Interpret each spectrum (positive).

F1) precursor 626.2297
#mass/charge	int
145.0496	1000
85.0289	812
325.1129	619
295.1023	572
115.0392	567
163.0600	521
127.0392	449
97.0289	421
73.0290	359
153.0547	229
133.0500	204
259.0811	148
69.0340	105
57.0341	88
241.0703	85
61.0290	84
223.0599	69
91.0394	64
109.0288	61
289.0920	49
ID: Likely formula C25H36O17 ([M+NH4]+, ion C25H40NO17+). Estimated probability 0.99. Retention 200 s.
Annotated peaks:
m/z 57.0341 C3H5O+
m/z 61.0290 C2H5O2+
m/z 69.0340 C4H5O+
m/z 73.0290 C3H5O2+
m/z 85.0289 C4H5O2+
m/z 91.0394 C3H7O3+
m/z 97.0289 C5H5O2+
m/z 109.0288 C6H5O2+
m/z 115.0392 C5H7O3+
m/z 127.0392 C6H7O3+
m/z 133.0500 C5H9O4+
m/z 145.0496 C6H9O4+
m/z 153.0547 C8H9O3+
m/z 163.0600 C6H11O5+
m/z 223.0599 C11H11O5+
m/z 241.0703 C11H13O6+
m/z 259.0811 C11H15O7+
m/z 289.0920 C12H17O8+
m/z 295.1023 C11H19O9+
m/z 325.1129 C12H21O10+

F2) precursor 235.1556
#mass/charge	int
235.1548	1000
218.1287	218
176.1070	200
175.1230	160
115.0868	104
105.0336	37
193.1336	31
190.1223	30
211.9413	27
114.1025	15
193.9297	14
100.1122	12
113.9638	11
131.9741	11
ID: The ion is C12H19N4O+. Class: Benzene and substituted derivatives. Estimated probability 0.99. Retention 212 s.
Annotated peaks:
m/z 100.1122 C6H14N+
m/z 105.0336 C7H5O+
m/z 114.1025 C5H12N3+
m/z 115.0868 C5H11N2O+
m/z 175.1230 C11H15N2+ (loss of CH4N2O)
m/z 176.1070 C11H14NO+ (loss of CH5N3)
m/z 193.1336 C11H17N2O+ (loss of CH2N2)
m/z 218.1287 C12H16N3O+ (loss of NH3)
m/z 235.1548 C12H19N4O+ (precursor)

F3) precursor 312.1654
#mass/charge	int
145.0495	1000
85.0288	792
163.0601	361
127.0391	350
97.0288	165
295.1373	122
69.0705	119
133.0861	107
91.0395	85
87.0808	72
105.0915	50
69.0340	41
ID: Likely formula C12H22O8 ([M+NH4]+, ion C12H26NO8+). Estimated probability 0.98. Retention 213 s.
Annotated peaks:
m/z 69.0340 C4H5O+
m/z 69.0705 C5H9+
m/z 85.0288 C4H5O2+
m/z 87.0808 C5H11O+
m/z 91.0395 C3H7O3+
m/z 97.0288 C5H5O2+
m/z 105.0915 C5H13O2+
m/z 127.0391 C6H7O3+
m/z 133.0861 C6H13O3+
m/z 145.0495 C6H9O4+
m/z 163.0601 C6H11O5+

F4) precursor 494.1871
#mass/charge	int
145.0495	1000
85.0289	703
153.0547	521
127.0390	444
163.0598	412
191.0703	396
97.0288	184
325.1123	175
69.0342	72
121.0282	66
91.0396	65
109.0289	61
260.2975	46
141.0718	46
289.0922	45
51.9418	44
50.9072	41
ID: Likely formula C20H28O13 ([M+NH4]+, ion C20H32NO13+). Estimated probability 0.98. Retention 220 s.
Chance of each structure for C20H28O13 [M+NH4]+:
9% COC(=O)c1ccc(OC2OC(CO)C(O)C(O)C2OC2OC(CO)C(O)C(O)C2O)cc1
7% COC(=O)c1ccc(OC2OC(CO)C(OC3OC(CO)C(O)C(O)C3O)C(O)C2O)cc1
7% COC(=O)c1ccccc1OC1OC(COC2OC(CO)C(O)C(O)C2O)C(O)C(O)C1O (in silico)
4% COC(=O)c1ccccc1OC1OC(CO)C(O)C(O)C1OC1OC(CO)C(O)C(O)C1O
3% COC(=O)c1ccccc1OC1OC(CO)C(OC2OC(CO)C(O)C(O)C2O)C(O)C1O
70% other
Annotated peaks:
m/z 69.0342 C4H5O+
m/z 85.0289 C4H5O2+
m/z 91.0396 C3H7O3+
m/z 97.0288 C5H5O2+
m/z 109.0289 C6H5O2+
m/z 121.0282 C7H5O2+
m/z 127.0390 C6H7O3+
m/z 145.0495 C6H9O4+
m/z 153.0547 C8H9O3+
m/z 163.0598 C6H11O5+
m/z 191.0703 C11H11O3+
m/z 289.0922 C12H17O8+
m/z 325.1123 C12H21O10+

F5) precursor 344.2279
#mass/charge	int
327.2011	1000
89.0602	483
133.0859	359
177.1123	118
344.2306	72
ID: Best structure, with high confidence: heptaethylene glycol, OCCOCCOCCOCCOCCOCCOCCO (C14H30O8, [M+NH4]+). Class: Organooxygen compounds. Estimated probability 0.93. Retention 224 s.
Chance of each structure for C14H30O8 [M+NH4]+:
93% heptaethylene glycol, OCCOCCOCCOCCOCCOCCOCCO
7% other
Annotated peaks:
m/z 89.0602 C4H9O2+ from *CCOCCO
m/z 133.0859 C6H13O3+ from *CCOCCOCCO
m/z 177.1123 C8H17O4+ from *CCOCCOCCOCCO
m/z 327.2011 C14H31O8+ (loss of NH3)
m/z 344.2306 C14H34NO8+ (precursor)

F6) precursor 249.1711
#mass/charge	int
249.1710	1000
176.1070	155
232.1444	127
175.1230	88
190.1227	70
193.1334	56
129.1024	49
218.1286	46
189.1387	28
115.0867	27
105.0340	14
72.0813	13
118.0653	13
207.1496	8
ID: Likely formula C13H20N4O ([M+H]+, ion C13H21N4O+). Class: Benzene and substituted derivatives. Estimated probability 0.91. Retention 264 s.
Annotated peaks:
m/z 72.0813 C4H10N+
m/z 105.0340 C7H5O+
m/z 115.0867 C5H11N2O+
m/z 118.0653 C8H8N+
m/z 129.1024 C6H13N2O+
m/z 175.1230 C11H15N2+ (loss of C2H6N2O)
m/z 176.1070 C11H14NO+ (loss of C2H7N3)
m/z 189.1387 C12H17N2+ (loss of CH4N2O)
m/z 190.1227 C12H16NO+ (loss of CH5N3)
m/z 193.1334 C11H17N2O+ (loss of C2H4N2)
m/z 207.1496 C12H19N2O+ (loss of CH2N2)
m/z 218.1286 C12H16N3O+ (loss of CH5N)
m/z 232.1444 C13H18N3O+ (loss of NH3)
m/z 249.1710 C13H21N4O+ (precursor)

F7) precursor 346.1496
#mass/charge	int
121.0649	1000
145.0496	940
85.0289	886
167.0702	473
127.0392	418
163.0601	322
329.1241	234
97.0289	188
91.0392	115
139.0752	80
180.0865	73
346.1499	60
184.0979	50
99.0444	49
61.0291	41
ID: Likely formula C15H20O8 ([M+NH4]+, ion C15H24NO8+). Estimated probability 0.97. Retention 279 s.
Chance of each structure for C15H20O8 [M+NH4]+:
14% 3-phenyllactyl-glucose, O=C(OC1OC(CO)C(O)C(O)C1O)C(O)Cc1ccccc1
6% O=C(O)C(Cc1ccccc1)OC1OC(CO)C(O)C(O)C1O (in silico)
3% O=C(O)C(COC1OC(CO)C(O)C(O)C1O)c1ccccc1
77% other
Annotated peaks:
m/z 61.0291 C2H5O2+
m/z 85.0289 C4H5O2+
m/z 91.0392 C3H7O3+
m/z 97.0289 C5H5O2+
m/z 99.0444 C5H7O2+
m/z 121.0649 C8H9O+
m/z 127.0392 C6H7O3+
m/z 139.0752 C8H11O2+
m/z 145.0496 C6H9O4+
m/z 163.0601 C6H11O5+
m/z 167.0702 C9H11O3+
m/z 180.0865 C6H14NO5+
m/z 329.1241 C15H21O8+ (loss of NH3)
m/z 346.1499 C15H24NO8+ (precursor)

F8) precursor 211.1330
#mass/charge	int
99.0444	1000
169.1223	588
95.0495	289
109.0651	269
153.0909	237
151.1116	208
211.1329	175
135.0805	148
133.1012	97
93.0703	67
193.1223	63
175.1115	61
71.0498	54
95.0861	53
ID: The ion is C12H19O3+. Estimated probability 1.00. Retention 299 s.
Annotated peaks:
m/z 71.0498 C4H7O+
m/z 93.0703 C7H9+
m/z 95.0495 C6H7O+
m/z 95.0861 C7H11+
m/z 99.0444 C5H7O2+
m/z 109.0651 C7H9O+
m/z 133.1012 C10H13+ (loss of C2H6O3)
m/z 135.0805 C9H11O+ (loss of C3H8O2)
m/z 151.1116 C10H15O+ (loss of C2H4O2)
m/z 153.0909 C9H13O2+ (loss of C3H6O)
m/z 169.1223 C10H17O2+ (loss of C2H2O)
m/z 175.1115 C12H15O+ (loss of 2 H2O)
m/z 193.1223 C12H17O2+ (loss of H2O)
m/z 211.1329 C12H19O3+ (precursor)

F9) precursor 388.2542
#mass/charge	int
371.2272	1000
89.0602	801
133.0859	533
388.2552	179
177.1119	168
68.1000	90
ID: Best structure, with high confidence: Octaethylene glycol, OCCOCCOCCOCCOCCOCCOCCOCCO (C16H34O9, [M+NH4]+). Class: Organooxygen compounds. Estimated probability 0.92. Retention 302 s.
Chance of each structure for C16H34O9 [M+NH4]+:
92% Octaethylene glycol, OCCOCCOCCOCCOCCOCCOCCOCCO
8% other
Annotated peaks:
m/z 89.0602 C4H9O2+ from *CCOCCO
m/z 133.0859 C6H13O3+ from *CCOCCOCCO
m/z 177.1119 C8H17O4+ from *CCOCCOCCOCCO
m/z 371.2272 C16H35O9+ (loss of NH3)
m/z 388.2552 C16H38NO9+ (precursor)

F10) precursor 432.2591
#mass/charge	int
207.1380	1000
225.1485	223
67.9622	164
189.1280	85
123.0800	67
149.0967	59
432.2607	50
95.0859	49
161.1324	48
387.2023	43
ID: Likely formula C21H34O8 ([M+NH4]+, ion C21H38NO8+). Estimated probability 0.90. Retention 310 s.
Annotated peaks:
m/z 95.0859 C7H11+
m/z 123.0800 C8H11O+
m/z 149.0967 C10H13O+
m/z 161.1324 C12H17+
m/z 189.1280 C13H17O+
m/z 207.1380 C13H19O2+
m/z 225.1485 C13H21O3+
m/z 387.2023 C19H31O8+ (loss of C2H7N)
m/z 432.2607 C21H38NO8+ (precursor)

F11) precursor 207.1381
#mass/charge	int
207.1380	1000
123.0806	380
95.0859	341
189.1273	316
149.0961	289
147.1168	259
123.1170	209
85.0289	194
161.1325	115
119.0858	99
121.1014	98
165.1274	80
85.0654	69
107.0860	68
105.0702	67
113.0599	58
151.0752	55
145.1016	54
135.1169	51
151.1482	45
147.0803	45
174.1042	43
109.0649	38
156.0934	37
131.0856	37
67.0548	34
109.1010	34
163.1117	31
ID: The ion is C13H19O2+. Estimated probability 1.00. Retention 316 s.
Annotated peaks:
m/z 67.0548 C5H7+
m/z 85.0289 C4H5O2+
m/z 85.0654 C5H9O+
m/z 95.0859 C7H11+
m/z 105.0702 C8H9+
m/z 107.0860 C8H11+
m/z 109.0649 C7H9O+ (loss of C6H10O)
m/z 109.1010 C8H13+ (loss of C5H6O2)
m/z 113.0599 C6H9O2+ (loss of C7H10)
m/z 119.0858 C9H11+ (loss of C4H8O2)
m/z 121.1014 C9H13+ (loss of C4H6O2)
m/z 123.0806 C8H11O+ (loss of C5H8O)
m/z 123.1170 C9H15+ (loss of C4H4O2)
m/z 131.0856 C10H11+ (loss of C3H8O2)
m/z 135.1169 C10H15+ (loss of C3H4O2)
m/z 145.1016 C11H13+ (loss of C2H6O2)
m/z 147.0803 C10H11O+ (loss of C3H8O)
m/z 147.1168 C11H15+ (loss of C2H4O2)
m/z 149.0961 C10H13O+ (loss of C3H6O)
m/z 151.0752 C9H11O2+ (loss of C4H8)
m/z 151.1482 C11H19+ (loss of C2O2)
m/z 161.1325 C12H17+ (loss of CH2O2)
m/z 163.1117 C11H15O+ (loss of C2H4O)
m/z 165.1274 C11H17O+ (loss of C2H2O)
m/z 174.1042 C12H14O+•
m/z 189.1273 C13H17O+ (loss of H2O)
m/z 207.1380 C13H19O2+ (precursor)

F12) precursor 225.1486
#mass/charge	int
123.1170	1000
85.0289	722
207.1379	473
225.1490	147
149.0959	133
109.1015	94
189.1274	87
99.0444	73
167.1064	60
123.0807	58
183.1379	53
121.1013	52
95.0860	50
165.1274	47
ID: The ion is C13H21O3+. Estimated probability 1.00. Retention 318 s.
Annotated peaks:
m/z 85.0289 C4H5O2+
m/z 95.0860 C7H11+
m/z 99.0444 C5H7O2+
m/z 109.1015 C8H13+
m/z 121.1013 C9H13+
m/z 123.0807 C8H11O+
m/z 123.1170 C9H15+
m/z 149.0959 C10H13O+ (loss of C3H8O2)
m/z 165.1274 C11H17O+ (loss of C2H4O2)
m/z 167.1064 C10H15O2+ (loss of C3H6O)
m/z 183.1379 C11H19O2+ (loss of C2H2O)
m/z 189.1274 C13H17O+ (loss of 2 H2O)
m/z 207.1379 C13H19O2+ (loss of H2O)
m/z 225.1490 C13H21O3+ (precursor)

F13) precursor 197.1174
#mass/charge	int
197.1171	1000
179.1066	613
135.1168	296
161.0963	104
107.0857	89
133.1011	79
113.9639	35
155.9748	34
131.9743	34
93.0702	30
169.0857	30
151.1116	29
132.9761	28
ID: [M+H]+ of C11H16O3. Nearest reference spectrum Loliolide, CC1(C)CC(O)CC2(C)OC(=O)C=C12; the fit is partial, so an isomer is as likely. (Benzofurans). Retention 327 s.
Annotated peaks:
m/z 93.0702 C7H9+
m/z 107.0857 C8H11+ (loss of C3H6O3)
m/z 133.1011 C10H13+ (loss of CH2O2 + H2O)
m/z 135.1168 C10H15+ (loss of CH2O3)
m/z 151.1116 C10H15O+ (loss of CH2O2)
m/z 161.0963 C11H13O+ (loss of 2 H2O)
m/z 179.1066 C11H15O2+ (loss of H2O)
m/z 197.1171 C11H17O3+ (precursor)

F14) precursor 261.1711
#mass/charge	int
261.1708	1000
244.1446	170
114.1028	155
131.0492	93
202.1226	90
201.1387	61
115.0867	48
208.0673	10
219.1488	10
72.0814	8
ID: Level 3: related to the [M+H]+ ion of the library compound, C=CC(=O)NCCCCN=C(N)N, with +C6H4 (+76.0313 Da). That gives C14H20N4O ([M+H]+). The link is tentative. Retention 330 s.
Annotated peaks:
m/z 72.0814 C4H10N+
m/z 114.1028 C5H12N3+
m/z 115.0867 C5H11N2O+
m/z 131.0492 C9H7O+
m/z 201.1387 C13H17N2+ (loss of CH4N2O)
m/z 202.1226 C13H16NO+ (loss of CH5N3)
m/z 219.1488 C13H19N2O+ (loss of CH2N2)
m/z 244.1446 C14H18N3O+ (loss of NH3)
m/z 261.1708 C14H21N4O+ (precursor)

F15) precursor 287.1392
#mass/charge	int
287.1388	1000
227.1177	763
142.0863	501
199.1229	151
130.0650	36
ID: Likely formula C16H18N2O3 ([M+H]+, ion C16H19N2O3+). Estimated probability 0.98. Retention 335 s.
Annotated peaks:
m/z 130.0650 C9H8N+
m/z 142.0863 C7H12NO2+
m/z 199.1229 C13H15N2+ (loss of C3H4O3)
m/z 227.1177 C14H15N2O+ (loss of C2H4O2)
m/z 287.1388 C16H19N2O3+ (precursor)

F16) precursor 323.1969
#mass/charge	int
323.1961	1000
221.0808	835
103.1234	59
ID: Likely formula C17H26N2O4 ([M+H]+, ion C17H27N2O4+). Estimated probability 0.99. Retention 349 s.
Chance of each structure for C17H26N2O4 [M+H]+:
23% COc1cc(C=CC(=O)NCCCCCN)cc(OC)c1OC (in silico)
77% other
Annotated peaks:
m/z 103.1234 C5H15N2+
m/z 221.0808 C12H13O4+
m/z 323.1961 C17H27N2O4+ (precursor)

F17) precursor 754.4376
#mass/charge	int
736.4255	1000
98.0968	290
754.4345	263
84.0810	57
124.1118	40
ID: Likely formula C39H63NO13 ([M+H]+, ion C39H64NO13+). Class: Steroids and steroid derivatives. Estimated probability 0.91. Retention 359 s.
Annotated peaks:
m/z 84.0810 C5H10N+
m/z 98.0968 C6H12N+
m/z 124.1118 C8H14N+
m/z 736.4255 C39H62NO12+ (loss of H2O)
m/z 754.4345 C39H64NO13+ (precursor)

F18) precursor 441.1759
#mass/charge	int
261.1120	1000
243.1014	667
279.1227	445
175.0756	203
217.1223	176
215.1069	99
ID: The ion is C21H29O10+. Estimated probability 0.99. Retention 363 s.
Annotated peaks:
m/z 175.0756 C11H11O2+
m/z 215.1069 C14H15O2+
m/z 217.1223 C14H17O2+
m/z 243.1014 C15H15O3+
m/z 261.1120 C15H17O4+
m/z 279.1227 C15H19O5+

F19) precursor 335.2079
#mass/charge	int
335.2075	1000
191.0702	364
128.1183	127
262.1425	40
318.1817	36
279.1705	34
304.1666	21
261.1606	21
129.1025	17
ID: Likely formula C17H26N4O3 ([M+H]+, ion C17H27N4O3+). Estimated probability 0.84. Retention 363 s.
Chance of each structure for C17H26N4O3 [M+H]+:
24% COc1ccc(C=CC(=O)NCCCCCN=C(N)N)cc1OC
14% COc1ccc(C=CC(=O)NCCCCN(C)C(=N)N)cc1OC (in silico)
62% other
Annotated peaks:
m/z 128.1183 C6H14N3+
m/z 129.1025 C6H13N2O+
m/z 191.0702 C11H11O3+
m/z 261.1606 C15H21N2O2+ (loss of C2H6N2O)
m/z 262.1425 C13H18N4O2+•
m/z 279.1705 C15H23N2O3+ (loss of C2H4N2)
m/z 304.1666 C16H22N3O3+ (loss of CH5N)
m/z 318.1817 C17H24N3O3+ (loss of NH3)
m/z 335.2075 C17H27N4O3+ (precursor)

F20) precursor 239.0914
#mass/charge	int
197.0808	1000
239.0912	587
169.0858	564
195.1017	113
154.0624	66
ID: The ion is C12H15O5+. Estimated probability 0.99. Retention 366 s.
Annotated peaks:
m/z 169.0858 C9H13O3+ (loss of C3H2O2)
m/z 195.1017 C11H15O3+ (loss of CO2)
m/z 197.0808 C10H13O4+ (loss of C2H2O)
m/z 239.0912 C12H15O5+ (precursor)

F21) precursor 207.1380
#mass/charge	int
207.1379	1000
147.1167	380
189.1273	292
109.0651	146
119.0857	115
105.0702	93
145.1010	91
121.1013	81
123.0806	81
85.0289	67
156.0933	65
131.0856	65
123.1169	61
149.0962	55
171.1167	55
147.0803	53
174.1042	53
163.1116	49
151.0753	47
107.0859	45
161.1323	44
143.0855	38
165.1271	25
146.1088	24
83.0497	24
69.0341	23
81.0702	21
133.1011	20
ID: The ion is C13H19O2+. Estimated probability 1.00. Retention 366 s.
Annotated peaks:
m/z 69.0341 C4H5O+
m/z 81.0702 C6H9+
m/z 83.0497 C5H7O+
m/z 85.0289 C4H5O2+
m/z 105.0702 C8H9+
m/z 107.0859 C8H11+
m/z 109.0651 C7H9O+ (loss of C6H10O)
m/z 119.0857 C9H11+ (loss of C4H8O2)
m/z 121.1013 C9H13+ (loss of C4H6O2)
m/z 123.0806 C8H11O+ (loss of C5H8O)
m/z 123.1169 C9H15+ (loss of C4H4O2)
m/z 131.0856 C10H11+ (loss of C3H8O2)
m/z 133.1011 C10H13+ (loss of C3H6O2)
m/z 143.0855 C11H11+ (loss of C2H8O2)
m/z 145.1010 C11H13+ (loss of C2H6O2)
m/z 147.0803 C10H11O+ (loss of C3H8O)
m/z 147.1167 C11H15+ (loss of C2H4O2)
m/z 149.0962 C10H13O+ (loss of C3H6O)
m/z 151.0753 C9H11O2+ (loss of C4H8)
m/z 156.0933 C12H12+•
m/z 161.1323 C12H17+ (loss of CH2O2)
m/z 163.1116 C11H15O+ (loss of C2H4O)
m/z 165.1271 C11H17O+ (loss of C2H2O)
m/z 171.1167 C13H15+ (loss of 2 H2O)
m/z 174.1042 C12H14O+•
m/z 189.1273 C13H17O+ (loss of H2O)
m/z 207.1379 C13H19O2+ (precursor)

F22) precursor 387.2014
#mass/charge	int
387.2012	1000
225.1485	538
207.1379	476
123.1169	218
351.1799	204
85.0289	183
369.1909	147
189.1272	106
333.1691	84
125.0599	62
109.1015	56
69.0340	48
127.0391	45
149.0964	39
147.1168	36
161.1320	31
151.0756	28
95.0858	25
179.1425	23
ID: The ion is C19H31O8+. Estimated probability 1.00. Retention 368 s.
Annotated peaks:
m/z 69.0340 C4H5O+
m/z 85.0289 C4H5O2+
m/z 95.0858 C7H11+
m/z 109.1015 C8H13+
m/z 123.1169 C9H15+
m/z 125.0599 C7H9O2+
m/z 127.0391 C6H7O3+
m/z 147.1168 C11H15+
m/z 149.0964 C10H13O+
m/z 151.0756 C9H11O2+
m/z 161.1320 C12H17+
m/z 179.1425 C12H19O+
m/z 189.1272 C13H17O+
m/z 207.1379 C13H19O2+
m/z 225.1485 C13H21O3+
m/z 333.1691 C19H25O5+ (loss of 3 H2O)
m/z 351.1799 C19H27O6+ (loss of 2 H2O)
m/z 369.1909 C19H29O7+ (loss of H2O)
m/z 387.2012 C19H31O8+ (precursor)

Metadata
Organism: Solanum
MS platform: Q Exactive Plus
Study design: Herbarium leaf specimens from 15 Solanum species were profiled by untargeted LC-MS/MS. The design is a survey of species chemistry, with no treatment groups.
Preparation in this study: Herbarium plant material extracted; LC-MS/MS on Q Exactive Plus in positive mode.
This injection: material: herbarium plant specimen; method: positive mode, Q Exactive Plus
Data set: RFA Herbarium Solanum samples 2018
